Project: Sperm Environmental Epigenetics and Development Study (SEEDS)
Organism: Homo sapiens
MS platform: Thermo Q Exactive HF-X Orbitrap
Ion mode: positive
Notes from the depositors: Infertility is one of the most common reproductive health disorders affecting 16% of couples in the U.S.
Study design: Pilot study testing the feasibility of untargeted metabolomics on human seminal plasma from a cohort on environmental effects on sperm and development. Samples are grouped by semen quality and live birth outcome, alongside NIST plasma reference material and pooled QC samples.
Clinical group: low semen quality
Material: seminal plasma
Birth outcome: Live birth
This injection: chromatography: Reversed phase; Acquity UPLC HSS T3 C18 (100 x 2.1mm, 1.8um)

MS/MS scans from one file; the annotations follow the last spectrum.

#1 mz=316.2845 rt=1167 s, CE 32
57.070:238[C4H9+] 70.065:207[C4H8N+] 71.086:180[C5H11+] 74.060:47[C3H8NO+] 79.074:57 85.102:113[C6H13+] 88.076:619[C4H10NO+] 102.091:62[C5H12NO+] 106.086:999[C4H12NO2+] 134.081:58[C5H12NO3+] 200.879:102 216.874:72 218.890:70 256.264:55[C16H34NO+ (C2H4O2 lost)] 270.873:63 288.880:49 298.311:188 302.949:57
#2 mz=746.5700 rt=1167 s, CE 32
55.055:63[C4H7+] 57.070:144[C4H9+] 67.055:107[C5H7+] 69.070:100[C5H9+] 71.086:60[C5H11+] 81.070:88[C6H9+] 83.060:52 83.085:113[C6H11+] 86.096:81[C5H12N+] 95.086:95[C7H11+] 97.101:81[C7H13+] 109.101:69[C8H13+] 115.838:45 121.101:43[C9H13+] 135.116:55[C10H15+] 137.132:41[C10H17+] 184.074:350[C5H15NO4P+] 264.265:106 265.259:59 308.293:86 605.551:999[C39H73O4+]
#3 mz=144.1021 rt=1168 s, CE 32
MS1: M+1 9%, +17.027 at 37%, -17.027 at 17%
65.941:95 69.070:262[C5H9+ (C2H5NO2 lost)] 81.936:122 84.044:221[C4H6NO+ (C3H8O lost)] 84.080:192[C5H10N+ (C2H4O2 lost)] 84.937:290 84.959:403 88.039:627[C3H6NO2+ (C4H8 lost)] 88.075:145[C4H10NO+ (C3H4O lost)] 98.096:999[C6H12N+ (CH2O2 lost)] 100.956:113 102.948:233 108.017:89 112.112:162 114.956:231 116.107:488[C6H14NO+ (CO lost)] 116.973:622 117.039:188 131.001:211 131.951:227 135.051:126 144.102:860[C7H14NO2+ (precursor)]
#4 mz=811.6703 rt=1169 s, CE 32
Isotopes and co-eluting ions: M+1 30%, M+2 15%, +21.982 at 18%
86.097:87[C5H12N+] 125.000:69[C2H6O4P+] 184.074:999[C5H15NO4P+]
#5 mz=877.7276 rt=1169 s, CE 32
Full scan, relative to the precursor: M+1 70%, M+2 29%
67.054:42[C5H7+] 69.070:29[C5H9+] 71.086:10[C5H11+] 79.054:15[C6H7+] 81.070:64[C6H9+] 83.086:34[C6H11+] 93.070:31[C7H9+] 95.086:64[C7H11+] 97.101:25[C7H13+] 107.086:17[C8H11+] 109.101:35[C8H13+] 111.117:9[C8H15+] 121.101:38[C9H13+] 123.118:19[C9H15+] 135.117:26[C10H15+] 149.134:13 163.149:8[C12H19+] 237.222:9[C16H29O+] 573.484:43[C35H66NaO4+] 575.504:36[C37H67O4+] 577.518:15 595.470:76 597.487:54 599.505:16[C39H67O4+] 601.512:35 621.484:21[C39H66NaO4+] 623.503:62 877.727:999[C55H98NaO6+ (precursor)]

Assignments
1 (316.2845): Composition C18H38NO3+; not identified further.
Candidates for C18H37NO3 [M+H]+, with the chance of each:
  N,N-bis(2-hydroxyethyl)tetradecanamide, CCCCCCCCCCCCCC(=O)N(CCO)CCO: 0.25
  other: 0.75
2 (746.5700): Composition C41H81NO8P+; not identified further.
3 (144.1021): Composition C7H14NO2+; not identified further. (p = 0.98)
4 (811.6703): [M+H]+ of SM 42:3;O2, C47H91N2O6P (rule-based lipid annotation).
5 (877.7276): C55H98NaO6+; most likely C55H98O6 as [M+Na]+. No structure assigned. Likely class: Glycerolipids.
